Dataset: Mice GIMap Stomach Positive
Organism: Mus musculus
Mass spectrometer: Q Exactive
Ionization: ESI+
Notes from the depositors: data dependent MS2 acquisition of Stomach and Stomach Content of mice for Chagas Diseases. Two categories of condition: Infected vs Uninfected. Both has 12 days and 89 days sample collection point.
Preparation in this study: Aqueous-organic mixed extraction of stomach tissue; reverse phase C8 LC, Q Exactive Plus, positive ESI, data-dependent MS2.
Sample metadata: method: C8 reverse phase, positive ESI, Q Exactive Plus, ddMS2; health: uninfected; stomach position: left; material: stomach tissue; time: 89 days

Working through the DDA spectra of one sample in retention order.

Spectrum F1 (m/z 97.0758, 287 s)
54.0341   0.02 = C3H4N+ loss of C2H5N
56.0497   0.22 = C3H6N+ loss of C2H3N
57.0576   0.02
68.0494   0.02 = C4H6N+ loss of CH3N
69.0447   0.02 = C3H5N2+ loss of C2H4
70.0651   0.16 = C4H8N+ loss of HCN
80.0493   0.07 = C5H6N+ loss of NH3
82.0523   0.04
97.0758   1.00 = C5H9N2+ precursor
-> Composition C5H9N2+; not identified further.

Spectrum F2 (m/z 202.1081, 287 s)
67.0289   0.05 = C3H3N2+ loss of C7H9N3
68.0494   0.06 = C4H6N+ loss of C6H6N4
70.0650   0.05 = C4H8N+ loss of C6H4N4
72.0807   0.05
79.0289   0.09 = C4H3N2+ loss of C6H9N3
86.0961   0.07
93.0446   0.13 = C5H5N2+ loss of C5H7N3
95.0600   0.05 = C5H7N2+ loss of C5H5N3
96.0441   0.04
107.0599   0.05 = C6H7N2+ loss of C4H5N3
119.0602   0.04 = C7H7N2+ loss of C3H5N3
120.0554   0.28 = C6H6N3+ loss of C4H6N2
121.0633   0.10 = C6H7N3+•
134.0711   0.14 = C7H8N3+ loss of C3H4N2
156.1742   0.04
161.0818   1.00 = C8H9N4+ loss of C2H3N
162.0895   0.12 = C8H10N4+•
175.0980   0.10 = C9H11N4+ loss of HCN
179.0062   0.07
179.0920   0.15
184.1332   0.11
202.1082   0.77 = C10H12N5+ precursor
-> Composition C10H12N5+; not identified further.

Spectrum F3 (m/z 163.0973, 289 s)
54.0341   0.56 = C3H4N+ loss of C5H7N3
56.0497   0.03 = C3H6N+ loss of C5H5N3
68.0494   0.05 = C4H6N+ loss of C4H5N3
80.0493   0.02
81.0446   0.43 = C4H5N2+ loss of C4H6N2
82.0524   0.33
83.0602   0.03 = C4H7N2+ loss of C4H4N2
93.0696   0.02
95.0601   0.19 = C5H7N2+ loss of C3H4N2
97.0757   0.04 = C5H9N2+ loss of C3H2N2
105.0444   0.03 = C6H5N2+ loss of C2H6N2
107.0601   0.02
108.0555   0.03 = C5H6N3+ loss of C3H5N
110.0711   0.03
120.0554   0.06 = C6H6N3+ loss of C2H5N
121.0757   0.08 = C7H9N2+ loss of CH2N2
122.0710   0.75 = C6H8N3+ loss of C2H3N
123.0788   0.31 = C6H9N3+•
136.0867   0.26 = C7H10N3+ loss of HCN
140.0815   0.13
146.0708   0.06 = C8H8N3+ loss of NH3
163.0974   1.00 = C8H11N4+ precursor
-> Composition C8H11N4+; not identified further.

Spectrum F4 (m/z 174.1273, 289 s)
72.0806   0.04 = C4H10N+ loss of C8H6
84.0440   0.05
86.0962   0.09 = C5H12N+ loss of C7H4
91.0540   0.05 = C7H7+ loss of C5H9N
111.0550   0.14
118.0647   0.14 = C8H8N+ loss of C4H8
120.0552   0.05
128.0701   0.04
128.1064   0.04
131.0728   0.04 = C9H9N+•
132.0551   0.05
132.0805   0.26 = C9H10N+ loss of C3H6
133.0506   0.04
133.0630   0.09
134.0706   0.04
144.0804   0.07 = C10H10N+ loss of C2H6
145.0876   0.04 = C10H11N+•
146.0597   0.10
146.0962   0.15 = C10H12N+ loss of C2H4
147.0659   0.08
159.1039   0.08 = C11H13N+•
174.1272   1.00 = C12H16N+ precursor
-> Composition C12H16N+; not identified further.
Candidates, with the chance of each: 2,2,4-Trimethyl-1,2-dihydroquinoline, CC1=CC(C)(C)Nc2ccccc21 as [M+H]+ (30%) | 2-(1,2,3,4-tetrahydroquinolin-2-yl)propan-2-ol, CC(C)(O)C1CCc2ccccc2N1 as [M+H-H2O]+ (4%) | other (66%)

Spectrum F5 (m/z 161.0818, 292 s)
64.9272   0.04
66.0338   0.05 = C4H4N+ loss of C4H5N3
67.0292   0.04 = C3H3N2+ loss of C5H6N2
68.0493   0.04 = C4H6N+ loss of C4H3N3
79.0290   0.12 = C4H3N2+ loss of C4H6N2
81.0446   0.05 = C4H5N2+ loss of C4H4N2
84.0441   0.03
90.0550   0.04
91.0540   0.08
93.0446   0.19 = C5H5N2+ loss of C3H4N2
105.0698   0.06
107.0601   0.06 = C6H7N2+ loss of C2H2N2
117.0697   0.04
119.0602   0.04 = C7H7N2+ loss of CH2N2
119.0853   0.05
120.0554   0.73 = C6H6N3+ loss of C2H3N
120.0801   0.04
121.0633   0.52 = C6H7N3+•
134.0710   0.27 = C7H8N3+ loss of HCN
137.9796   0.09
138.0659   0.11
161.0819   1.00 = C8H9N4+ precursor
-> Composition C8H9N4+; not identified further.

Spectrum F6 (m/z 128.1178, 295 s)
55.0544   0.06
59.0605   0.05
70.0651   0.44 = C4H8N+ loss of C2H6N2
82.0649   0.24 = C5H8N+ loss of CH6N2
85.0758   0.11 = C4H9N2+ loss of C2H5N
86.0599   0.04
100.0755   0.05
111.0914   1.00 = C6H11N2+ loss of NH3
128.1180   0.16 = C6H14N3+ precursor
-> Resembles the [M+H]+ spectrum of 2-(Piperazin-1-yl)ethanamine (NCCN1CCNCC1, m/z 130.1339); the precursor differs by -H2. Formula C6H13N3, [M+H]+. The formula is firmer than the structure.

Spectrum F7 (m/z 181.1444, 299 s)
56.0497   0.38 = C3H6N+ loss of C6H11N3
59.0605   0.27 = C2H7N2+ loss of C7H10N2
68.0495   0.27 = C4H6N+ loss of C5H11N3
70.0651   0.58 = C4H8N+ loss of C5H9N3
82.0648   0.23 = C5H8N+ loss of C4H9N3
95.0600   0.29 = C5H7N2+ loss of C4H10N2
97.0757   0.47 = C5H9N2+ loss of C4H8N2
98.0711   0.34 = C4H8N3+ loss of C5H9N
99.0550   0.52
109.0758   0.28 = C6H9N2+ loss of C3H8N2
110.0710   0.29 = C5H8N3+ loss of C4H9N
111.0915   0.29 = C6H11N2+ loss of C3H6N2
112.0869   0.24 = C5H10N3+ loss of C4H7N
116.9714   0.27
122.0711   0.36 = C6H8N3+ loss of C3H9N
123.0914   0.66 = C7H11N2+ loss of C2H6N2
138.1021   0.63 = C7H12N3+ loss of C2H5N
139.0977   0.42 = C6H11N4+ loss of C3H6
139.9877   0.32
140.1177   0.32 = C7H14N3+ loss of C2H3N
164.1178   0.60 = C9H14N3+ loss of NH3
181.1455   1.00 = C9H17N4+ precursor
-> Composition C9H17N4+; not identified further.

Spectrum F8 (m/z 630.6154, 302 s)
55.0544   0.05 = C4H7+
56.0497   0.06 = C3H6N+
67.0542   0.06 = C5H7+
69.0699   0.04
79.0541   0.05 = C6H7+
81.0698   0.06 = C6H9+
82.0650   0.24 = C5H8N+
93.0697   0.05 = C7H9+
95.0853   0.05 = C7H11+
96.0806   0.06 = C6H10N+
252.2681   0.08 = C17H34N+
262.2524   0.25 = C18H32N+
264.2680   1.00 = C18H34N+
282.2784   0.10 = C18H36NO+
630.6166   0.06 = C42H80NO2+ precursor
-> Level 3: Cer 18:1;O2/24:1 | C42H81NO3 | [M+H-H2O]+.

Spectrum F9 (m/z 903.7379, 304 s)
67.0543   0.28 = C5H7+
69.0699   0.11 = C5H9+
79.0542   0.10 = C6H7+
81.0698   0.28 = C6H9+
83.0854   0.06 = C6H11+
91.0544   0.02 = C7H7+
93.0696   0.11 = C7H9+
95.0852   0.24 = C7H11+
97.1013   0.05 = C7H13+
105.0700   0.02 = C8H9+
107.0857   0.07 = C8H11+
109.1010   0.11 = C8H13+
121.1011   0.03 = C9H13+
123.1170   0.02 = C9H15+
135.1173   0.05 = C10H15+
184.0734   0.02
601.5172   0.05
603.5281   0.02
604.5372   0.07
621.4853   0.09
623.4996   0.14 = C39H68NaO4+
903.7373   1.00 = C57H100NaO6+ precursor
-> Likely formula C57H100O6 ([M+Na]+, ion C57H100NaO6+). Likely class: Glycerolipids.

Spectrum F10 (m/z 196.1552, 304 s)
59.0605   0.25 = C2H7N2+ loss of C7H11N3
68.0495   0.25 = C4H6N+ loss of C5H12N4
70.0651   1.00 = C4H8N+ loss of C5H10N4
72.0807   0.40 = C4H10N+ loss of C5H8N4
81.0446   0.23 = C4H5N2+ loss of C5H13N3
84.0807   0.24 = C5H10N+ loss of C4H8N4
85.0757   0.65 = C4H9N2+ loss of C5H9N3
97.0759   0.47 = C5H9N2+ loss of C4H9N3
110.0711   0.31 = C5H8N3+ loss of C4H10N2
111.0438   0.40
111.0914   0.62 = C6H11N2+ loss of C3H7N3
112.0868   0.97 = C5H10N3+ loss of C4H8N2
113.1072   0.34 = C6H13N2+ loss of C3H5N3
114.1023   0.61 = C5H12N3+ loss of C4H6N2
124.0868   0.22 = C6H10N3+ loss of C3H8N2
136.0755   0.25
136.0868   0.25 = C7H10N3+ loss of C2H8N2
138.1022   0.91 = C7H12N3+ loss of C2H6N2
153.1127   0.49 = C7H13N4+ loss of C2H5N
155.1283   0.40 = C7H15N4+ loss of C2H3N
179.1283   0.64 = C9H15N4+ loss of NH3
196.1550   0.89 = C9H18N5+ precursor
-> Composition C9H18N5+; not identified further.

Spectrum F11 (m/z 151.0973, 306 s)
56.0497   0.04 = C3H6N+ loss of C4H5N3
58.0653   0.05 = C3H8N+ loss of C4H3N3
67.0290   0.05 = C3H3N2+ loss of C4H8N2
68.0495   0.16 = C4H6N+ loss of C3H5N3
69.0446   0.16 = C3H5N2+ loss of C4H6N2
81.0445   0.04 = C4H5N2+ loss of C3H6N2
82.0649   0.07 = C5H8N+ loss of C2H3N3
83.0602   0.12 = C4H7N2+ loss of C3H4N2
84.0554   0.06 = C3H6N3+ loss of C4H5N
93.0445   0.06 = C5H5N2+ loss of C2H6N2
95.0602   0.05 = C5H7N2+ loss of C2H4N2
96.0555   0.04 = C4H6N3+ loss of C3H5N
107.0601   0.04
108.0554   0.04 = C5H6N3+ loss of C2H5N
109.0758   0.15 = C6H9N2+ loss of CH2N2
110.0348   0.06
110.0711   0.65 = C5H8N3+ loss of C2H3N
111.0788   1.00
123.0801   0.03
124.0866   0.21 = C6H10N3+ loss of HCN
134.0709   0.17 = C7H8N3+ loss of NH3
151.0971   0.96 = C7H11N4+ precursor
-> Composition C7H11N4+; not identified further.

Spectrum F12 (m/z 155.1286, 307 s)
55.0544   0.13 = C4H7+ loss of C3H8N4
56.0497   0.07 = C3H6N+ loss of C4H9N3
67.0542   0.20 = C5H7+ loss of C2H8N4
70.0651   0.26 = C4H8N+ loss of C3H7N3
72.0807   0.41 = C4H10N+ loss of C3H5N3
73.0759   0.08 = C3H9N2+ loss of C4H6N2
81.0698   0.07
83.0602   0.08 = C4H7N2+ loss of C3H8N2
85.0758   0.10 = C4H9N2+ loss of C3H6N2
86.0963   0.08 = C5H12N+ loss of C2H3N3
95.0602   0.07 = C5H7N2+ loss of C2H8N2
97.0759   0.29 = C5H9N2+ loss of C2H6N2
98.0710   0.23 = C4H8N3+ loss of C3H7N
98.9839   0.20
109.0758   0.15 = C6H9N2+ loss of CH6N2
109.1009   0.08
111.0915   0.13 = C6H11N2+ loss of CH4N2
112.0868   0.26 = C5H10N3+ loss of C2H5N
114.1024   0.78 = C5H12N3+ loss of C2H3N
127.0862   0.10
138.1021   0.28 = C7H12N3+ loss of NH3
155.1286   1.00 = C7H15N4+ precursor
-> Composition C7H15N4+; not identified further.

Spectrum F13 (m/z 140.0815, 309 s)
56.0497   0.11 = C3H6N+ loss of C3H4N2O
57.0449   0.08 = C2H5N2+ loss of C4H5NO
58.0289   0.19 = C2H4NO+ loss of C4H6N2
58.0652   0.04 = C3H8N+ loss of C3H2N2O
68.0495   0.05 = C4H6N+ loss of C2H4N2O
70.0651   0.06 = C4H8N+ loss of C2H2N2O
71.0603   0.05 = C3H7N2+ loss of C3H3NO
74.0963   0.12
81.0447   0.05 = C4H5N2+ loss of C2H5NO
82.0651   0.06 = C5H8N+ loss of CH2N2O
95.0601   0.07 = C5H7N2+ loss of CH3NO
97.0758   0.05 = C5H9N2+ loss of HNCO
98.0711   1.00 = C4H8N3+ loss of C2H2O
98.0963   0.05
99.0551   0.20 = C4H7N2O+ loss of C2H3N
99.0915   0.08
112.0867   0.05 = C5H10N3+ loss of CO
116.9717   0.04
122.0710   0.56 = C6H8N3+ loss of H2O
123.0551   0.05 = C6H7N2O+ loss of NH3
123.0915   0.07
140.0813   0.66 = C6H10N3O+ precursor
-> Composition C6H10N3O+; not identified further.

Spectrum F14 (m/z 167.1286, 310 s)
56.0497   0.10 = C3H6N+ loss of C5H9N3
59.0605   0.10 = C2H7N2+ loss of C6H8N2
68.0494   0.08 = C4H6N+ loss of C4H9N3
70.0651   0.09 = C4H8N+ loss of C4H7N3
82.0649   0.09 = C5H8N+ loss of C3H7N3
83.0602   0.08 = C4H7N2+ loss of C4H8N2
84.0806   0.07 = C5H10N+ loss of C3H5N3
85.0758   0.08 = C4H9N2+ loss of C4H6N2
97.0757   0.05 = C5H9N2+ loss of C3H6N2
98.0712   0.05 = C4H8N3+ loss of C4H7N
109.0758   0.25 = C6H9N2+ loss of C2H6N2
110.0713   0.05 = C5H8N3+ loss of C3H7N
110.0836   0.06
111.0913   0.08 = C6H11N2+ loss of C2H4N2
112.0866   0.08 = C5H10N3+ loss of C3H5N
121.0838   0.22
124.0866   0.12 = C6H10N3+ loss of C2H5N
125.0819   1.00 = C5H9N4+ loss of C3H6
125.1065   0.04 = C7H13N2+ loss of CH2N2
126.1022   0.09 = C6H12N3+ loss of C2H3N
150.1021   0.23 = C8H12N3+ loss of NH3
167.1289   0.31 = C8H15N4+ precursor
-> Composition C8H15N4+; not identified further.

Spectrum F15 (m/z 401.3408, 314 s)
55.0543   0.06 = C4H7+
57.0702   0.06 = C4H9+
81.0698   0.23 = C6H9+
83.0853   0.09 = C6H11+
86.0961   0.05
95.0854   0.25 = C7H11+
175.1105   0.07 = C12H15O+
184.0734   0.07
336.9698   0.07
383.3293   0.08 = C27H43O+ loss of H2O
401.3403   1.00 = C27H45O2+ precursor
-> Precursor ion composition C27H45O2+; no structure assigned.

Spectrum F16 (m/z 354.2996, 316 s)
55.0544   0.14 = C4H7+
57.0701   0.04 = C4H9+
60.0446   0.20 = C2H6NO+
67.0543   0.19 = C5H7+
69.0698   0.15 = C5H9+
70.0651   0.05 = C4H8N+
79.0541   0.04 = C6H7+
81.0697   0.17 = C6H9+
83.0854   0.09 = C6H11+
86.0963   0.03 = C5H12N+
93.0697   0.03 = C7H9+
95.0853   0.12 = C7H11+
97.1007   0.04 = C7H13+
109.1010   0.09 = C8H13+
119.0855   0.04 = C9H11+
123.1162   0.03 = C9H15+
184.0728   0.03
263.2368   0.05 = C18H31O+ loss of C3H9NO2
280.2627   0.14 = C18H34NO+ loss of C3H6O2
312.2890   0.28 = C19H38NO2+ loss of C2H2O
322.2375   0.04
354.2995   1.00 = C21H40NO3+ precursor
-> Composition C21H40NO3+; not identified further.

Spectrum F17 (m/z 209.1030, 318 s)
56.0497   0.18 = C3H6N+ loss of C6H7N3O2
70.0651   0.81 = C4H8N+ loss of C5H5N3O2
81.0696   0.20 = C6H9+ loss of C3H4N4O2
83.0603   0.18 = C4H7N2+ loss of C5H6N2O2
84.0442   0.32 = C4H6NO+ loss of C5H7N3O
84.0805   0.18 = C5H10N+ loss of C4H3N3O2
95.0601   0.21 = C5H7N2+ loss of C4H6N2O2
95.0852   0.17 = C7H11+ loss of C2H2N4O2
97.0760   0.35 = C5H9N2+ loss of C4H4N2O2
98.0601   0.17 = C5H8NO+ loss of C4H5N3O
109.0757   0.20 = C6H9N2+ loss of C3H4N2O2
110.0712   0.40 = C5H8N3+ loss of C4H5NO2
111.0550   0.21 = C5H7N2O+ loss of C4H6N2O
122.0707   0.37 = C6H8N3+ loss of C3H5NO2
123.0788   0.31 = C6H9N3+•
136.0866   0.24 = C7H10N3+ loss of C2H3NO2
138.1025   0.18 = C7H12N3+ loss of C2HNO2
163.0978   1.00 = C8H11N4+ loss of CH2O2
164.0816   0.25 = C8H10N3O+ loss of CH3NO
167.0923   0.17 = C7H11N4O+ loss of C2H2O
181.0951   0.40
209.1025   0.58 = C9H13N4O2+ precursor
-> Composition C9H13N4O2+; not identified further.
Candidates for C9H14N4O3 [M+H-H2O]+, with the chance of each: Carnosine, NCCC(=O)NC(Cc1cnc[nH]1)C(=O)O (22%) | other (78%)

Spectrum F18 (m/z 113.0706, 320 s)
54.0341   0.22 = C3H4N+ loss of C2H5NO
56.0496   0.04
58.0654   0.04
60.0445   0.07 = C2H6NO+ loss of C3H3N
68.0493   0.04
69.0334   0.31 = C4H5O+ loss of CH4N2
70.0287   0.27 = C3H4NO+ loss of C2H5N
70.0650   0.20 = C4H8N+ loss of HNCO
71.0601   0.03
72.0443   0.03
72.0806   0.04
81.0446   0.19 = C4H5N2+ loss of CH4O
83.0602   1.00 = C4H7N2+ loss of CH2O
95.0602   0.06 = C5H7N2+ loss of H2O
96.0078   0.15
96.0805   0.17
113.0707   0.30 = C5H9N2O+ precursor
-> Likely formula C5H8N2O ([M+H]+, ion C5H9N2O+).
Candidates for C5H8N2O [M+H]+, with the chance of each: 2H-pyrimidin-1-ylmethanol, OCN1C=CC=NC1 (13%) | other (87%)

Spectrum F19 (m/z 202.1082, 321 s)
68.0495   0.07 = C4H6N+ loss of C6H6N4
70.0650   0.05 = C4H8N+ loss of C6H4N4
79.0288   0.09 = C4H3N2+ loss of C6H9N3
81.0447   0.05 = C4H5N2+ loss of C6H7N3
93.0446   0.13 = C5H5N2+ loss of C5H7N3
95.0605   0.06 = C5H7N2+ loss of C5H5N3
96.0442   0.04
107.0603   0.04 = C6H7N2+ loss of C4H5N3
119.0600   0.06 = C7H7N2+ loss of C3H5N3
120.0554   0.29 = C6H6N3+ loss of C4H6N2
121.0633   0.08
122.0710   0.06 = C6H8N3+ loss of C4H4N2
134.0709   0.17 = C7H8N3+ loss of C3H4N2
160.0868   0.04 = C9H10N3+ loss of CH2N2
161.0818   1.00 = C8H9N4+ loss of C2H3N
162.0894   0.15 = C8H10N4+•
175.0976   0.10 = C9H11N4+ loss of HCN
179.0063   0.10
179.0925   0.15
184.1331   0.07
185.0816   0.04 = C10H9N4+ loss of NH3
202.1085   0.68 = C10H12N5+ precursor
-> Composition C10H12N5+; not identified further.

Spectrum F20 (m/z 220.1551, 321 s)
56.0496   0.23 = C3H6N+ loss of C8H12N4
68.0493   0.13 = C4H6N+ loss of C7H12N4
70.0650   0.26 = C4H8N+ loss of C7H10N4
82.0651   0.20 = C5H8N+ loss of C6H10N4
83.0602   0.14 = C4H7N2+ loss of C7H11N3
95.0602   0.33 = C5H7N2+ loss of C6H11N3
109.0758   0.35 = C6H9N2+ loss of C5H9N3
110.0709   0.24 = C5H8N3+ loss of C6H10N2
111.0914   0.28 = C6H11N2+ loss of C5H7N3
112.0867   0.25 = C5H10N3+ loss of C6H8N2
124.0867   0.30 = C6H10N3+ loss of C5H8N2
136.0865   0.44 = C7H10N3+ loss of C4H8N2
137.0817   0.53 = C6H9N4+ loss of C5H9N
138.1021   0.21 = C7H12N3+ loss of C4H6N2
161.0815   0.24 = C8H9N4+ loss of C3H9N
162.1026   0.27 = C9H12N3+ loss of C2H6N2
174.1271   0.23
177.1133   0.13
178.1089   0.32 = C8H12N5+ loss of C3H6
179.0926   0.50
203.1289   0.28 = C11H15N4+ loss of NH3
220.1554   1.00 = C11H18N5+ precursor
-> Composition C11H18N5+; not identified further. This ion alone may not settle the call.

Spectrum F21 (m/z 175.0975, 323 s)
60.0558   0.13
66.0340   0.08 = C4H4N+ loss of C5H7N3
70.0651   0.37 = C4H8N+ loss of C5H3N3
72.0807   0.23
83.0603   0.10 = C4H7N2+ loss of C5H4N2
84.0808   0.09
88.0212   0.06
91.0540   0.07 = C7H7+ loss of C2H4N4
93.0446   0.23 = C5H5N2+ loss of C4H6N2
95.0604   0.09 = C5H7N2+ loss of C4H4N2
105.0698   0.06
106.0650   0.06 = C7H8N+ loss of C2H3N3
107.0603   0.17 = C6H7N2+ loss of C3H4N2
112.0756   0.13
116.0704   0.10
119.0855   0.10
134.0711   0.55 = C7H8N3+ loss of C2H3N
135.0789   0.44 = C7H9N3+•
147.0917   0.07
148.0866   0.28 = C8H10N3+ loss of HCN
158.0716   0.07 = C9H8N3+ loss of NH3
175.0978   1.00 = C9H11N4+ precursor
-> Composition C9H11N4+; not identified further.

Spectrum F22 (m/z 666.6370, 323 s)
55.0545   0.07 = C4H7+
56.0497   0.07 = C3H6N+
57.0700   0.07 = C4H9+
60.0445   0.45 = C2H6NO+
67.0543   0.06 = C5H7+
69.0697   0.15 = C5H9+
70.0647   0.04 = C4H8N+
81.0699   0.08 = C6H9+
82.0650   0.22 = C5H8N+
83.0855   0.04 = C6H11+
93.0695   0.04
95.0853   0.09 = C7H11+
146.9818   0.05
252.2690   0.09
264.2680   1.00 = C18H34N+
282.2787   0.26 = C18H36NO+
300.2886   0.06 = C18H38NO2+
542.4887   0.08
630.6099   0.08
648.6281   0.18 = C42H82NO3+ loss of H2O
-> Likely formula C42H83NO4 ([M+H]+, ion C42H84NO4+). Likely class: Sphingolipids.

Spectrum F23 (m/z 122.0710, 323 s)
54.0341   0.07 = C3H4N+ loss of C3H4N2
68.0495   0.03 = C4H6N+ loss of C2H2N2
70.0651   0.01
80.0493   0.01 = C5H6N+ loss of CH2N2
81.0446   0.17 = C4H5N2+ loss of C2H3N
82.0524   0.07
93.0447   0.01 = C5H5N2+ loss of CH3N
94.0652   0.01
95.0602   0.12 = C5H7N2+ loss of HCN
105.0446   0.03 = C6H5N2+ loss of NH3
105.0697   0.04
107.0476   0.01
107.0729   0.01
122.0711   1.00 = C6H8N3+ precursor
-> Composition C6H8N3+; not identified further.

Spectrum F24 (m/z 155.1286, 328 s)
55.0545   0.11 = C4H7+ loss of C3H8N4
56.0496   0.06 = C3H6N+ loss of C4H9N3
67.0542   0.18 = C5H7+ loss of C2H8N4
70.0651   0.27 = C4H8N+ loss of C3H7N3
72.0807   0.42 = C4H10N+ loss of C3H5N3
73.0760   0.11 = C3H9N2+ loss of C4H6N2
83.0602   0.08 = C4H7N2+ loss of C3H8N2
85.0758   0.09 = C4H9N2+ loss of C3H6N2
86.0963   0.08 = C5H12N+ loss of C2H3N3
97.0759   0.24 = C5H9N2+ loss of C2H6N2
98.0712   0.18 = C4H8N3+ loss of C3H7N
98.9839   0.12
109.0758   0.12 = C6H9N2+ loss of CH6N2
109.1007   0.08
111.0915   0.11 = C6H11N2+ loss of CH4N2
112.0868   0.27 = C5H10N3+ loss of C2H5N
113.1071   0.07 = C6H13N2+ loss of CH2N2
113.9633   0.08
114.1024   0.70 = C5H12N3+ loss of C2H3N
127.0864   0.06
138.1021   0.25 = C7H12N3+ loss of NH3
155.1285   1.00 = C7H15N4+ precursor
-> Composition C7H15N4+; not identified further.

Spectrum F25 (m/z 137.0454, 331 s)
55.0292   0.01 = C2H3N2+ loss of C3H2N2O
68.0494   0.01
69.0447   0.01 = C3H5N2+ loss of C2N2O
70.0650   0.01
81.0445   0.01 = C4H5N2+ loss of CN2O
81.0695   0.01
94.0398   0.04 = C4H4N3+ loss of HNCO
95.0602   0.03
96.0554   0.04
96.0631   0.01
97.0632   0.02
109.0757   0.01
110.0347   0.06 = C4H4N3O+ loss of HCN
110.0712   0.04
112.0504   0.01
119.0351   0.06 = C5H3N4+ loss of H2O
137.0455   1.00 = C5H5N4O+ precursor
-> Likely formula C5H4N4O ([M+H]+, ion C5H5N4O+).
Candidates for C5H4N4O [M+H]+, with the chance of each: Hypoxanthine, Oc1ncnc2nc[nH]c12 (9%) | Allopurinol, Oc1ncnc2n[nH]cc12 (7%) | 9-hydroxypurine, On1cnc2cncnc21 (3%) | 2-Hydroxypurine, O=c1ncc2[nH]cnc2[nH]1 (3%) | other (78%)
